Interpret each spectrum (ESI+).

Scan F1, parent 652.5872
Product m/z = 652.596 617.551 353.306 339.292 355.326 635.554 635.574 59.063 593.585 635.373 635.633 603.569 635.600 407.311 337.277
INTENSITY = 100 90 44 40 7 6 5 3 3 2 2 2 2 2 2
annotation = - [C40H73O4+ loss of H2O + NH3] [C22H41O3+] [C24H37N+•] - - - - - - - - - - -
Best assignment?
Formula only (level 4): ion C40H78NO5+; adduct uncertain. Retention 8.2 min.

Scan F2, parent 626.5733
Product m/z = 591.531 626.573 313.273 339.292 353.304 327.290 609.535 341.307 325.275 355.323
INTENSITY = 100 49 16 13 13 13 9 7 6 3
annotation = [C38H71O4+ loss of H2O + NH3] [precursor] [C19H37O3+] [C24H37N+•] [C22H41O3+] [C20H39O3+] - - [C20H37O3+] -
Identity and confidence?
Likely formula C38H72O5 ([M+NH4]+, ion C38H76NO5+). Confidence 0.99. Retention 8.2 min.

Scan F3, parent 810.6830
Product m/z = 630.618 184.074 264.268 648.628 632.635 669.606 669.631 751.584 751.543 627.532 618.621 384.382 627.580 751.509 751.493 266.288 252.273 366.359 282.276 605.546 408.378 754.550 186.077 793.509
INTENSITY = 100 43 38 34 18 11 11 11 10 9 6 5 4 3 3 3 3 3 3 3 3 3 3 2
annotation = [C42H80NO2+ loss of C6H12O6] - [C18H34N+] [C42H82NO3+ loss of C6H10O5] [C42H82NO2+ loss of C6H10O6] [C41H81O6+ loss of C7H11NO2] - - - - [C41H80NO2+ loss of C7H12O6] [C24H50NO2+] - - - - - - - - - - - -
Best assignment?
HexCer 18:1;O2/24:1, C48H91NO8, [M+H]+; hexosylceramide by its class-specific fragments. Retention 8.2 min.

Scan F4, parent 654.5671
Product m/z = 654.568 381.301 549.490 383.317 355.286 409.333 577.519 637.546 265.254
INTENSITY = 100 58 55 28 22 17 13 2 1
annotation = [precursor] [C23H41O4+] - [C23H43O4+] [C21H39O4+] [C25H45O4+] [C37H69O4+ loss of C2H7NO2] - -
Best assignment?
Composition C39H76NO6+; not identified further. Class: Glycerolipids. Confidence 0.99. Retention 8.4 min.

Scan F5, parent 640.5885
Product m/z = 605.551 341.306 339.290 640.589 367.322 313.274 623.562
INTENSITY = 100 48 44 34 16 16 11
annotation = [C39H73O4+ loss of H2O + NH3] [C21H41O3+] [C21H39O3+] [precursor] [C23H43O3+] [C19H37O3+] [C39H75O5+ loss of NH3]
Best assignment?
Level 3: DG 36:1 | C39H74O5 | [M+NH4]+. Only the total of carbons and double bonds is known. Retention 8.4 min.

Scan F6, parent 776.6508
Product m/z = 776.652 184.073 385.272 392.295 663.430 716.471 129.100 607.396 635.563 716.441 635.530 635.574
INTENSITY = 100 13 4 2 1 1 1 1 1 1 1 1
annotation = [precursor] [C5H15NO4P+] - - - - - - - - - [C37H80O5P+ loss of C7H11NO2]
Annotation?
[M+H]+ of PC O-36:0, C44H90NO7P (rule-based lipid annotation). Retention 8.4 min.

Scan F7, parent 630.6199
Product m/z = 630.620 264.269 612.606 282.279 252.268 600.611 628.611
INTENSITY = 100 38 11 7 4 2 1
annotation = [precursor] [C18H34N+] [C42H78NO+ loss of H2O] [C18H36NO+] [C17H34N+] - -
Identity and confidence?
Composition C42H80NO2+; not identified further. Confidence 1.00. Retention 8.4 min.

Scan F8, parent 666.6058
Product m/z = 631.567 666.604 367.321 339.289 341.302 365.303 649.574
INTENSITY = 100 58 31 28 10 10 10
annotation = [C41H75O4+ loss of H2O + NH3] [precursor] [C23H43O3+] [C21H39O3+] - [C23H41O3+] [C41H77O5+ loss of NH3]
Which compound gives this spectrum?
Level 3: DG 38:2 | C41H76O5 | [M+NH4]+. Retention 8.5 min.

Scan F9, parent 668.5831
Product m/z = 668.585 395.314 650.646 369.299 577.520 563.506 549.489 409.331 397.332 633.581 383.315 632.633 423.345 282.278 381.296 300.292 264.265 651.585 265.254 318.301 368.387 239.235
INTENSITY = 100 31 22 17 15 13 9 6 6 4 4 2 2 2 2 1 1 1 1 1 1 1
annotation = [precursor] [C24H43O4+] - [C22H41O4+] [C37H69O4+ loss of C3H9NO2] - [C35H65O4+ loss of C5H13NO2] [C25H45O4+] [C24H45O4+] - [C23H43O4+] - [C26H47O4+] [C18H36NO+] - - - - - - - -
What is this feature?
Composition C40H78NO6+; not identified further. Confidence 0.94. Retention 8.6 min.

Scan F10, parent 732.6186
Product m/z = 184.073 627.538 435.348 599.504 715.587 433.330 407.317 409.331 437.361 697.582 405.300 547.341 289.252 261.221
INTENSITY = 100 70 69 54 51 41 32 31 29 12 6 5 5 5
annotation = [C9H12O4+•] - [C27H47O4+] [C39H67O4+ loss of C6H15NO2] [C45H79O6+ loss of NH3] [C27H45O4+] [C25H43O4+] [C25H45O4+] [C27H49O4+] - [C25H41O4+] - [C20H33O+] [C18H29O+]
Identity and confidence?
Precursor ion composition C45H82NO6+; no structure assigned. Retention 8.7 min.

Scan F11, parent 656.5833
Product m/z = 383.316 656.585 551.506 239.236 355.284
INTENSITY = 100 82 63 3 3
annotation = [C23H43O4+] [precursor] - - -
What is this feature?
Composition C39H78NO6+; not identified further. Confidence 0.99. Retention 8.8 min.

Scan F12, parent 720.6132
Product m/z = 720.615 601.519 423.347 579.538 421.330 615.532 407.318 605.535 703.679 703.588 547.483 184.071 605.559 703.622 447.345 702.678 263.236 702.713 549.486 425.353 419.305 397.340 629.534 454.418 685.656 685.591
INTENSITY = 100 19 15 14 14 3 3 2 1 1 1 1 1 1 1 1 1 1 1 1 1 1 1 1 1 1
annotation = [precursor] [C39H69O4+ loss of C5H13NO2] [C26H47O4+] - [C26H45O4+] [C40H71O4+ loss of C4H11NO2] [C25H43O4+] - - [C44H79O6+ loss of NH3] - - - - [C28H47O4+] - [C18H31O+] - - - - - - - - -
Annotation?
Likely formula C44H78O6 ([M+NH4]+, ion C44H82NO6+). Confidence 0.93. Retention 8.8 min.

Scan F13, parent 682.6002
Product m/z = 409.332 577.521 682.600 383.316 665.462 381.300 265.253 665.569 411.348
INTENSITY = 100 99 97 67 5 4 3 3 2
annotation = [C25H45O4+] - [precursor] [C23H43O4+] - - - - -
Annotation?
Composition C41H80NO6+; not identified further. Class: Glycerolipids. Confidence 1.00. Retention 8.8 min.

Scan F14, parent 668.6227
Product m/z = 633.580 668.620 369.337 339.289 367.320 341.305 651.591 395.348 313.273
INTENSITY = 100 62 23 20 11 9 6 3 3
annotation = [C41H77O4+ loss of H2O + NH3] [precursor] [C23H45O3+] [C21H39O3+] [C23H43O3+] [C21H41O3+] [C41H79O5+ loss of NH3] - -
What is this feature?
Lipid: DG 38:1 (C41H78O5, [M+NH4]+). Retention 8.9 min.

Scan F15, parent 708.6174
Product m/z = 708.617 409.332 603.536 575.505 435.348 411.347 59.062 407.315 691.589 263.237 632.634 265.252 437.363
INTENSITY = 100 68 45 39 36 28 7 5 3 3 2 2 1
annotation = [precursor] [C25H45O4+] [C39H71O4+ loss of C4H11NO2] [C37H67O4+ loss of C6H15NO2] [C27H47O4+] [C25H47O4+] - [C25H43O4+] [C43H79O6+ loss of NH3] - - - -
Annotation?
triacylglycerol; TG 40:2; C43H78O6; [M+NH4]+. Retention 8.9 min.

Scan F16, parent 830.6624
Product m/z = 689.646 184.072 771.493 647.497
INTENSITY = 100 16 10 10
annotation = [C45H85O4+ loss of C2H8NO4P] [C9H12O4+•] - [C36H72O7P+ loss of C11H21NO]
Which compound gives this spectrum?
Composition C47H93NO8P+; not identified further. Class: Glycerophospholipids. Confidence 1.00. Retention 8.9 min.

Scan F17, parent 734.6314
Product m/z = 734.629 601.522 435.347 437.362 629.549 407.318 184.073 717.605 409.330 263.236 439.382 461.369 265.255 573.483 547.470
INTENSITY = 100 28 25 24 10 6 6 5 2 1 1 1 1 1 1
annotation = [precursor] - [C27H47O4+] [C27H49O4+] [C41H73O4+ loss of C4H11NO2] - [C9H12O4+•] [C45H81O6+ loss of NH3] [C25H45O4+] [C18H31O+] - - - - -
Which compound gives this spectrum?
Composition C45H84NO6+; not identified further. Confidence 1.00. Retention 8.9 min.

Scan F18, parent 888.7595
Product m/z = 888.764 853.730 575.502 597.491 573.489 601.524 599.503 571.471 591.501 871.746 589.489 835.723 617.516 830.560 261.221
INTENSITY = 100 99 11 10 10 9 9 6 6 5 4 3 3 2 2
annotation = [precursor] [C55H97O6+ loss of H2O + NH3] [C37H67O4+] - [C37H65O4+] - [C39H67O4+] [C37H63O4+] [C37H67O5+] - - - - - -
Identity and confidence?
Likely formula C55H98O7 ([M+NH4]+, ion C55H102NO7+). Class: Glycerolipids. Confidence 0.98. Retention 9.0 min.

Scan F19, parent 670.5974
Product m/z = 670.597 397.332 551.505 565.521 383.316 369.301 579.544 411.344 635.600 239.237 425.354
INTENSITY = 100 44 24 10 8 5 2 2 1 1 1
annotation = [precursor] [C24H45O4+] [C35H67O4+ loss of C5H13NO2] [C36H69O4+ loss of C4H11NO2] [C23H43O4+] [C22H41O4+] - - - - -
Best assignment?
Likely formula C40H76O6 ([M+NH4]+, ion C40H80NO6+). Confidence 0.96. Retention 9.0 min.

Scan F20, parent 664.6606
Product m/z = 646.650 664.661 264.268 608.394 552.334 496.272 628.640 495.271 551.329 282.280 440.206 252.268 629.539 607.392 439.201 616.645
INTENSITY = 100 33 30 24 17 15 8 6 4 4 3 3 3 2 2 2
annotation = [C43H84NO2+ loss of H2O] [precursor] [C18H34N+] - - - [C43H82NO+ loss of 2 H2O] - - - - - - - - -
Identity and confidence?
Likely formula C43H85NO3 ([M+H]+, ion C43H86NO3+). Class: Sphingolipids. Confidence 0.98. Retention 9.1 min.

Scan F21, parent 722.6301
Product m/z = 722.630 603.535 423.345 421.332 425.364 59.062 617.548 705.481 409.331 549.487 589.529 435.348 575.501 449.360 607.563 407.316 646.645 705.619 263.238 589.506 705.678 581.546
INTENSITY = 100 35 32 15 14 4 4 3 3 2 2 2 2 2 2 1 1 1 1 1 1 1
annotation = [precursor] [C39H71O4+ loss of C5H13NO2] [C26H47O4+] [C26H45O4+] [C26H49O4+] - [C40H73O4+ loss of C4H11NO2] - [C25H45O4+] [C35H65O4+ loss of C9H19NO2] - [C27H47O4+] [C37H67O4+ loss of C7H17NO2] [C28H49O4+] [C39H75O4+ loss of C5H9NO2] - - - - - - -
What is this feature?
[M+NH4]+ of TG 41:2, C44H80O6 (rule-based lipid annotation). Retention 9.1 min.

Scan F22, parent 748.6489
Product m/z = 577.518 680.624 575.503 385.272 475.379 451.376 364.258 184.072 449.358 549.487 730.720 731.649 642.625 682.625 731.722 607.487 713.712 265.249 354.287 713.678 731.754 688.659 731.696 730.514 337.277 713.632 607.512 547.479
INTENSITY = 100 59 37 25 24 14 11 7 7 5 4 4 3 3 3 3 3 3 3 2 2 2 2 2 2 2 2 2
annotation = [C37H69O4+ loss of C9H17NO2] - [C37H67O4+ loss of C9H19NO2] [C25H37O3+] [C30H51O4+] [C28H51O4+] - - - [C35H65O4+ loss of C11H21NO2] - - - - - - - - - - - - - - - - - -
Which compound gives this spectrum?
Level 3: TG 43:3 | C46H82O6 | [M+NH4]+. Retention 9.2 min.

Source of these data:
Organism or sample type: Mus musculus
Run details: method: positive mode; material: tibialis anterior skeletal muscle; genotype: wild type
Data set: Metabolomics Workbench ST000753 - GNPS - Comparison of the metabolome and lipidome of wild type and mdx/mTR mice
Tags: Metabolomics Workbench, ST000753, MS analysis
